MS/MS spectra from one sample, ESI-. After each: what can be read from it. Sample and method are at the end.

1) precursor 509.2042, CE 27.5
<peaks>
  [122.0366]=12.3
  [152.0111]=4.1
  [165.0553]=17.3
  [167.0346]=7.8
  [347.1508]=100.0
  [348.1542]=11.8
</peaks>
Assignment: Ion C25H33O11-, likely [M-H]- of C25H34O11; structure open. (p = 0.99).
Ranked candidates for C25H34O11 [M-H]-: COc1cc(CC(CO)C(CO)Cc2ccc(O)c(OC3OC(CO)C(O)C(O)C3O)c2)ccc1O (in silico), p=9% | COc1cc(CC(CO)C(CO)Cc2ccc(O)c(O)c2)ccc1OC1OC(CO)C(O)C(O)C1O (in silico), p=4% | not listed, p=87%
Peaks: 165.0553 C9H9O3- | 167.0346 C8H7O4- | 347.1508 C19H23O6-

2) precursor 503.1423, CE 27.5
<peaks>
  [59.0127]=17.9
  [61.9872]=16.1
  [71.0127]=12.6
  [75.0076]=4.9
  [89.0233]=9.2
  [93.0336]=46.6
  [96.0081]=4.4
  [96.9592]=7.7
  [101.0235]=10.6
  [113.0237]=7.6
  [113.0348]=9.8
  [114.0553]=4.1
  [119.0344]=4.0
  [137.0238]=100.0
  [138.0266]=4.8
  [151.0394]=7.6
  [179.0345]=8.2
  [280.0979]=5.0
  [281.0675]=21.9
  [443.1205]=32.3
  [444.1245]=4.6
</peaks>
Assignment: Composition C21H27O14-; not identified further. (p = 0.91).
Peaks: 113.0237 C5H5O3- | 119.0344 C4H7O4- | 137.0238 C7H5O3- | 179.0345 C9H7O4- | 281.0675 C13H13O7- | 443.1205 C19H23O12- (loss of C2H4O2)

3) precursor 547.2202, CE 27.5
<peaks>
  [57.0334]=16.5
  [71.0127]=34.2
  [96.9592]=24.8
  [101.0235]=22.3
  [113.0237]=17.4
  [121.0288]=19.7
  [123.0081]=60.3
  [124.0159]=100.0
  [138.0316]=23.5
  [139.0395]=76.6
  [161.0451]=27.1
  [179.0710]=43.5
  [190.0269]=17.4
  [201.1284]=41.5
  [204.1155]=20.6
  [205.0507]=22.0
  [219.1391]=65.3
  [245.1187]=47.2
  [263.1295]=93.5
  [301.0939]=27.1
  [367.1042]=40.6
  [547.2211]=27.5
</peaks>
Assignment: Composition C28H35O11-; not identified further. (p = 0.97).
Peaks: 121.0288 C7H5O2- | 124.0159 C6H4O3-• | 138.0316 C7H6O3-• | 139.0395 C7H7O3- | 161.0451 C6H9O5- | 179.0710 C10H11O3- | 190.0269 C10H6O4-• | 201.1284 C14H17O- | 204.1155 C13H16O2-• | 205.0507 C11H9O4- | 219.1391 C14H19O2- | 245.1187 C15H17O3- | 263.1295 C15H19O4- | 301.0939 C13H17O8- | 367.1042 C17H19O9- | 547.2211 precursor

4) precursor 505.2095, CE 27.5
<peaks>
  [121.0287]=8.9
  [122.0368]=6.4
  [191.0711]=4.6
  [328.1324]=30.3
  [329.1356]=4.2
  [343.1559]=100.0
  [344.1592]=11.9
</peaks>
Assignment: Ion C26H33O10-, likely [M-H]- of C26H34O10; structure open. (p = 0.97).
Ranked candidates for C26H34O10 [M-H]-: COc1cc(CC2COCC2Cc2ccc(OC3OC(CO)C(O)C(O)C3O)c(OC)c2)ccc1O (in silico), p=13% | not listed, p=87%
Peaks: 191.0711 C11H11O3- | 328.1324 C19H20O5-• | 343.1559 C20H23O5-

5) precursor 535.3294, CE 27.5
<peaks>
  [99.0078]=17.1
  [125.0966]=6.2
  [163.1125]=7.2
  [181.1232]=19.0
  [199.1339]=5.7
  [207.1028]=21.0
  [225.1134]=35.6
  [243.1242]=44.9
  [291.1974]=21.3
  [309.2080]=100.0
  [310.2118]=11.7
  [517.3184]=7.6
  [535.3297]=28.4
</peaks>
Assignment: Composition C30H47O8-; not identified further. (p = 0.99).
Peaks: 125.0966 C8H13O- | 163.1125 C11H15O- | 181.1232 C11H17O2- | 199.1339 C11H19O3- | 207.1028 C12H15O3- | 225.1134 C12H17O4- | 243.1242 C12H19O5- | 291.1974 C18H27O3- | 309.2080 C18H29O4- | 517.3184 C30H45O7- (loss of H2O) | 535.3297 precursor

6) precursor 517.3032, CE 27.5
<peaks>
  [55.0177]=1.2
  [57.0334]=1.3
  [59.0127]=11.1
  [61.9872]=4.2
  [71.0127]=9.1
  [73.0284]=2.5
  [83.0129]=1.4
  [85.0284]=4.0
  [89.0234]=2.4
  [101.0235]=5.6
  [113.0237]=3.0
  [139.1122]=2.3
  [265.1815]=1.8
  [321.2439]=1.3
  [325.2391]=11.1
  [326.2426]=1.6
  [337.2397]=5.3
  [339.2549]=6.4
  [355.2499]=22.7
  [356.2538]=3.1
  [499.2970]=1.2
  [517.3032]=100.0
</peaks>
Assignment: Composition C26H45O10-; not identified further. (p = 0.99).
Peaks: 113.0237 C5H5O3- | 139.1122 C9H15O- | 265.1815 C16H25O3- | 321.2439 C20H33O3- | 325.2391 C19H33O4- | 337.2397 C20H33O4- | 339.2549 C20H35O4- | 355.2499 C20H35O5- | 517.3032 precursor

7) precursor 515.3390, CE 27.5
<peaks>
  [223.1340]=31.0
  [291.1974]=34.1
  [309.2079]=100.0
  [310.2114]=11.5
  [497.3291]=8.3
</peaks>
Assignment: Composition C31H47O6-; not identified further. (p = 0.91).
Peaks: 223.1340 C13H19O3- | 291.1974 C18H27O3- | 309.2079 C18H29O4- | 497.3291 C31H45O5- (loss of H2O)

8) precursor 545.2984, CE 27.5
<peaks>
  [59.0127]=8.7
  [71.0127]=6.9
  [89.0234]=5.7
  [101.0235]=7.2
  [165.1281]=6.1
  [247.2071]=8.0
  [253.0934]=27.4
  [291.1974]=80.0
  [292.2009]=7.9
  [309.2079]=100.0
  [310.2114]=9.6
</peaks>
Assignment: Composition C27H45O11-; not identified further. (p = 0.96).
Peaks: 165.1281 C11H17O- | 247.2071 C17H27O- | 253.0934 C9H17O8- | 291.1974 C18H27O3- | 309.2079 C18H29O4-

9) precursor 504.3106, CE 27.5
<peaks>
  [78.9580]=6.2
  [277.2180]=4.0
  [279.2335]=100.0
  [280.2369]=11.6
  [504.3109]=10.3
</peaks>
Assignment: Ion C25H47NO7P-, likely [M-H]- of C25H48NO7P; structure open. (p = 0.99).
Ranked candidates for C25H48NO7P [M-H]-: CCCCCC=CCC=CCCCCCCCC(=O)OCC(O)COP(=O)(O)OCCN(C)C (in silico), p=13% | CCCCCC=CCC=CCCCCCCCC(=O)OC(CO)COP(=O)(O)OCCN(C)C, p=13% | not listed, p=74%
Peaks: 277.2180 C18H29O2- | 279.2335 C18H31O2- | 504.3109 precursor

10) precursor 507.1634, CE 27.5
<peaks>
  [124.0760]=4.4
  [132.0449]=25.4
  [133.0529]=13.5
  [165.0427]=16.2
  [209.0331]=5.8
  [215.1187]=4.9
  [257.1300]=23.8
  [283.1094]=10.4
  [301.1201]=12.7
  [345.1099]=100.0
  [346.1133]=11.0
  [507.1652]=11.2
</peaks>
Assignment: Ion C23H27N2O11-, likely [M-H]- of C23H28N2O11; structure open. (p = 0.96).
Peaks: 132.0449 C8H6NO- | 133.0529 C8H7NO-• | 165.0427 C8H7NO3-• | 215.1187 C13H15N2O- | 257.1300 C15H17N2O2- | 283.1094 C16H15N2O3- | 301.1201 C16H17N2O4- | 345.1099 C17H17N2O6- | 507.1652 precursor

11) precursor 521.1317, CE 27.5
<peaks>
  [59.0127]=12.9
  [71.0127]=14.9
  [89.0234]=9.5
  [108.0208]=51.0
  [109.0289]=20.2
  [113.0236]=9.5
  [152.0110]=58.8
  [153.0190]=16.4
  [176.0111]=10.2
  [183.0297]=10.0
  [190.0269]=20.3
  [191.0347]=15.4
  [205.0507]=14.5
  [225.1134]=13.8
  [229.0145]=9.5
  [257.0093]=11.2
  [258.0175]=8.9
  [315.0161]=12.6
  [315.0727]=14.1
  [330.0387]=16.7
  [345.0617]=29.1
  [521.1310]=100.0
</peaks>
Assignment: Ion C24H25O13-, likely [M-H]- of C24H26O13; structure open. (p = 0.94).
Peaks: 109.0289 C6H5O2- | 152.0110 C7H4O4-• | 153.0190 C7H5O4- | 183.0297 C8H7O5- | 190.0269 C10H6O4-• | 191.0347 C10H7O4- | 205.0507 C11H9O4- | 225.1134 C12H17O4- | 315.0727 C13H15O9- | 330.0387 C16H10O8-• | 345.0617 C17H13O8- | 521.1310 precursor

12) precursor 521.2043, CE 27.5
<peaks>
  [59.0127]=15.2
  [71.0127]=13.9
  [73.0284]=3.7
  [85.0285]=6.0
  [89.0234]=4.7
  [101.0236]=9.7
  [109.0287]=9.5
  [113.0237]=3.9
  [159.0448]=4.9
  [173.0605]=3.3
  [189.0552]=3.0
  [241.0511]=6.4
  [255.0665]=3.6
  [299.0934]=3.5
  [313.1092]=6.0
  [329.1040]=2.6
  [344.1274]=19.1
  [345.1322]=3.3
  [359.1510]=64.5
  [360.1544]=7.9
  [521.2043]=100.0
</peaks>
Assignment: [M-H]-, C26H34O11, COc1cc(C2c3cc(O)c(OC)cc3CC(CO)C2COC2OC(CO)C(O)C(O)C2O)ccc1O, Isolariciresinol 9'-O-glucoside [level 2] Stereochemistry is not determined.
Peaks: 113.0237 C5H5O3- | 159.0448 C10H7O2- | 173.0605 C11H9O2- | 189.0552 C11H9O3- | 241.0511 C14H9O4- | 255.0665 C15H11O4- | 299.0934 C17H15O5- | 313.1092 C18H17O5- | 329.1040 C18H17O6- | 344.1274 C19H20O6-• | 359.1510 C20H23O6- | 521.2043 precursor

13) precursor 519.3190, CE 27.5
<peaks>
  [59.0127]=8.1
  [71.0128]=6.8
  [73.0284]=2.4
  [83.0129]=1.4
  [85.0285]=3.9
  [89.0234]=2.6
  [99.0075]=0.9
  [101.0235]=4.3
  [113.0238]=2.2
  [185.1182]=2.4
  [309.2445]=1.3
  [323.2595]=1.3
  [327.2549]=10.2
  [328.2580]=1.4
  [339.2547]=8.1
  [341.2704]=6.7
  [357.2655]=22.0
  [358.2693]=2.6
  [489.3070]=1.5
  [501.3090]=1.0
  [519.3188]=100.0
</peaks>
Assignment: Ion C26H47O10-, likely [M-H]- of C26H48O10; structure open. (p = 0.98).
Peaks: 113.0238 C5H5O3- | 185.1182 C10H17O3- | 309.2445 C19H33O3- | 323.2595 C20H35O3- | 327.2549 C19H35O4- | 339.2547 C20H35O4- | 341.2704 C20H37O4- | 357.2655 C20H37O5- | 489.3070 C25H45O9- (loss of CH2O) | 501.3090 C26H45O9- (loss of H2O) | 519.3188 precursor

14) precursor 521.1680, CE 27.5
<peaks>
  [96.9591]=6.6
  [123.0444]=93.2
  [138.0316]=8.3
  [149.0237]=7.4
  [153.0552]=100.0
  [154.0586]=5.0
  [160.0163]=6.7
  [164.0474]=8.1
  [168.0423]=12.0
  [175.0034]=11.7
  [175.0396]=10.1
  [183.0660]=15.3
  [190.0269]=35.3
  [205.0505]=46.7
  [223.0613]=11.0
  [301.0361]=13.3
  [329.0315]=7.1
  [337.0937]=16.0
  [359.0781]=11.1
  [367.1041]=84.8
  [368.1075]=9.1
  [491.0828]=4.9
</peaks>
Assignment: Composition C25H29O12-; not identified further. (p = 0.97).
Peaks: 123.0444 C7H7O2- | 153.0552 C8H9O3- | 168.0423 C8H8O4-• | 175.0396 C10H7O3- | 183.0660 C9H11O4- | 190.0269 C10H6O4-• | 205.0505 C11H9O4- | 223.0613 C11H11O5- | 301.0361 C15H9O7- | 329.0315 C16H9O8- | 337.0937 C16H17O8- | 359.0781 C18H15O8- | 367.1041 C17H19O9-

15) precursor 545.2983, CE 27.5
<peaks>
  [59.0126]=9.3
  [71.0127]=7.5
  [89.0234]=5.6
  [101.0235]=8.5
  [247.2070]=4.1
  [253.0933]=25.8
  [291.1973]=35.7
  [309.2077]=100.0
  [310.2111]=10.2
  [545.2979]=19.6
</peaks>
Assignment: Composition C27H45O11-; not identified further. (p = 0.96).
Peaks: 247.2070 C17H27O- | 253.0933 C9H17O8- | 291.1973 C18H27O3- | 309.2077 C18H29O4- | 545.2979 precursor

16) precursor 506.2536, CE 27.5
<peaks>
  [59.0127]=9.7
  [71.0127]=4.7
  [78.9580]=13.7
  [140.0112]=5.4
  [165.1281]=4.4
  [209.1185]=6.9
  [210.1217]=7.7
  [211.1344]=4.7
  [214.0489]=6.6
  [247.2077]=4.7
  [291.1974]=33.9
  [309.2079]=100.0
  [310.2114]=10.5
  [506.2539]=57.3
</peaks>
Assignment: Ion C23H41NO9P-, likely [M-H]- of C23H42NO9P; structure open. (p = 0.96).
Peaks: 140.0112 C2H7NO4P- | 165.1281 C11H17O- | 209.1185 C12H17O3- | 211.1344 C12H19O3- | 214.0489 C5H13NO6P- | 247.2077 C17H27O- | 291.1974 C18H27O3- | 309.2079 C18H29O4- | 506.2539 precursor

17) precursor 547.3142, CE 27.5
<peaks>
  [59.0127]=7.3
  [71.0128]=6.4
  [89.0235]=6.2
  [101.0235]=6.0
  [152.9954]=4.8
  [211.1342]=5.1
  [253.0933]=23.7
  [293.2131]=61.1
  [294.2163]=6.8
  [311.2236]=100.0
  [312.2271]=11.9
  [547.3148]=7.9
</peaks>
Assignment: Composition C27H47O11-; not identified further. (p = 0.91).
Peaks: 211.1342 C12H19O3- | 253.0933 C9H17O8- | 293.2131 C18H29O3- | 311.2236 C18H31O4- | 547.3148 precursor

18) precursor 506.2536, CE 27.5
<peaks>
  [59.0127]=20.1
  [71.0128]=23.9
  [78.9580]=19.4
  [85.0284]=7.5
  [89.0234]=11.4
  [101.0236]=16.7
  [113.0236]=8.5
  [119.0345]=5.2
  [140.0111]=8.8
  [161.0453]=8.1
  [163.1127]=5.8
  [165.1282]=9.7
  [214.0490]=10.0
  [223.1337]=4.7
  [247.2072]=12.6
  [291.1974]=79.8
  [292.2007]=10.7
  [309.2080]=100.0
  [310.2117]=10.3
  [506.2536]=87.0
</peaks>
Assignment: Ion C23H41NO9P-, likely [M-H]- of C23H42NO9P; structure open. Class: Glycerophospholipids. (p = 0.97).
Peaks: 119.0345 C4H7O4- | 161.0453 C6H9O5- | 163.1127 C11H15O- | 165.1282 C11H17O- | 214.0490 C5H13NO6P- | 223.1337 C13H19O3- | 247.2072 C17H27O- | 291.1974 C18H27O3- | 309.2080 C18H29O4- | 506.2536 precursor

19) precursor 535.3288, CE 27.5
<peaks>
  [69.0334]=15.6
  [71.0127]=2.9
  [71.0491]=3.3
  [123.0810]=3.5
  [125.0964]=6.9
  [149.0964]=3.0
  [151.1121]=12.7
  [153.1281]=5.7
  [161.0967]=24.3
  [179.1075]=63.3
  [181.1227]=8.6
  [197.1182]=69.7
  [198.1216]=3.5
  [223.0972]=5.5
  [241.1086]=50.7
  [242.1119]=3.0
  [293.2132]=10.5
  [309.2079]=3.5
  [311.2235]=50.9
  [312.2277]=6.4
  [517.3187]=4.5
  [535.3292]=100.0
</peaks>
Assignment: Ion C30H47O8-, likely [M-H]- of C30H48O8; structure open. (p = 0.99).
Peaks: 123.0810 C8H11O- | 153.1281 C10H17O- | 161.0967 C11H13O- | 179.1075 C11H15O2- | 197.1182 C11H17O3- | 223.0972 C12H15O4- | 241.1086 C12H17O5- | 293.2132 C18H29O3- | 309.2079 C18H29O4- | 311.2235 C18H31O4- | 517.3187 C30H45O7- (loss of H2O) | 535.3292 precursor

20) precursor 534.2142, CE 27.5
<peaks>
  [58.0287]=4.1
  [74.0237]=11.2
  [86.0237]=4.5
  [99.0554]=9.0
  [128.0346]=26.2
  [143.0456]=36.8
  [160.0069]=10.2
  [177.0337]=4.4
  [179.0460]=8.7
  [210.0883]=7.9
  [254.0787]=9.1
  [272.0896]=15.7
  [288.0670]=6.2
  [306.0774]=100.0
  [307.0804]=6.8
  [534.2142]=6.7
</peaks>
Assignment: Ion C22H36N3O10S-, likely [M-H]- of C22H37N3O10S; structure open. (p = 0.96).
Peaks: 128.0346 C5H6NO3- | 143.0456 C5H7N2O3- | 160.0069 C5H6NO3S- | 179.0460 C8H7N2O3- | 210.0883 C9H12N3O3- | 254.0787 C10H12N3O5- | 272.0896 C10H14N3O6- | 306.0774 C10H16N3O6S- | 534.2142 precursor

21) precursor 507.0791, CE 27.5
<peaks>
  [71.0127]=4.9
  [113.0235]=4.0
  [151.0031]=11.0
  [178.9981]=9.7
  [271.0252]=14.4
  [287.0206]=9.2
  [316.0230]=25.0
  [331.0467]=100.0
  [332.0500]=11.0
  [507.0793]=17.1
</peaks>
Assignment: Ion C22H19O14-, likely [M-H]- of C22H20O14; structure open. (p = 1.00).
Ranked candidates for C22H20O14 [M-H]-: COc1cc(-c2oc3cc(O)cc(O)c3c(=O)c2OC2OC(C(=O)O)C(O)C(O)C2O)cc(O)c1O (in silico), p=10% | COc1c(O)cc(-c2oc3cc(O)cc(O)c3c(=O)c2OC2OC(C(=O)O)C(O)C(O)C2O)cc1O, p=5% | not listed, p=85%
Peaks: 316.0230 C15H8O8-• | 331.0467 C16H11O8- | 507.0793 precursor

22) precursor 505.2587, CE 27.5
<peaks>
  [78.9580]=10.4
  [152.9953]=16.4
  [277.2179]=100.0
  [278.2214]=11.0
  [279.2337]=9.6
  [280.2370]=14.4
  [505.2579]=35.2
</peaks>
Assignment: Level 3: LPG 18:3 | C24H43O9P | [M-H]-.
Peaks: 152.9953 C3H6O5P- | 277.2179 C18H29O2- | 279.2337 C18H31O2- | 505.2579 precursor

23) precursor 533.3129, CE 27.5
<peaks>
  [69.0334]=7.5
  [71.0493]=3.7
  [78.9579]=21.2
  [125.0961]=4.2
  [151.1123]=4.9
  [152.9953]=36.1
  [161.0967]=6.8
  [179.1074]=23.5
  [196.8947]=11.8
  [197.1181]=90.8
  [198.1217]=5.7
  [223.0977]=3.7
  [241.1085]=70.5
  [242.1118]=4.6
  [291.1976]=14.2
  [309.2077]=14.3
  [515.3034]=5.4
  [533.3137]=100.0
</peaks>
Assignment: Ion C30H45O8-, likely [M-H]- of C30H46O8; structure open. (p = 0.98).
Peaks: 151.1123 C10H15O- | 161.0967 C11H13O- | 179.1074 C11H15O2- | 197.1181 C11H17O3- | 223.0977 C12H15O4- | 241.1085 C12H17O5- | 291.1976 C18H27O3- | 309.2077 C18H29O4- | 515.3034 C30H43O7- (loss of H2O) | 533.3137 precursor

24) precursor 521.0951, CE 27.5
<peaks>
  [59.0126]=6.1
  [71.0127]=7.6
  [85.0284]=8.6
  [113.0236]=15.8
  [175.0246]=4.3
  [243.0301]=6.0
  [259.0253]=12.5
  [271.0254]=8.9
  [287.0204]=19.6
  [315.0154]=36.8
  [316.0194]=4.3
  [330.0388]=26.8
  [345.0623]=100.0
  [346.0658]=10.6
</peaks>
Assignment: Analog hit: Comanthoside B | COc1ccc(-c2cc(=O)c3c(O)c(OC)c(OC4OC(C(=O)O)C(O)C(O)C4O)cc3o2)cc1 | [M-H]- | delta +31.9898 | +O2. Ion C23H21O14-, neutral C23H22O14. Probably two more oxygens; the site is not known. The formula is firmer than the structure.
Peaks: 175.0246 C6H7O6- | 243.0301 C13H7O5- | 259.0253 C13H7O6- | 330.0388 C16H10O8-• | 345.0623 C17H13O8-

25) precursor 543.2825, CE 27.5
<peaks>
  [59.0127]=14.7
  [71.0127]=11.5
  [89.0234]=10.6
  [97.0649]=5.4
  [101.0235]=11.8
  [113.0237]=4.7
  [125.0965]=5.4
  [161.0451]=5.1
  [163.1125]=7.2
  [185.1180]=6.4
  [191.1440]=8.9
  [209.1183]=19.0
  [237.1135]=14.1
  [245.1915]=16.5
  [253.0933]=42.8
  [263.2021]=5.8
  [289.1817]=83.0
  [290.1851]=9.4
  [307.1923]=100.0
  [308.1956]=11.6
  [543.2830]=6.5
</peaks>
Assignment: Composition C27H43O11-; not identified further. (p = 0.99).
Peaks: 113.0237 C5H5O3- | 125.0965 C8H13O- | 161.0451 C6H9O5- | 163.1125 C11H15O- | 185.1180 C10H17O3- | 191.1440 C13H19O- | 209.1183 C12H17O3- | 237.1135 C13H17O4- | 245.1915 C17H25O- | 253.0933 C9H17O8- | 263.2021 C17H27O2- | 289.1817 C18H25O3- | 307.1923 C18H27O4- | 543.2830 precursor

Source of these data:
Organism listed for the study: Macadamia ternifolia
MS platform: Q Exactive
Dataset: Reference metabolome of Macadamia ternifolia, several tissues, redundant spectra removed
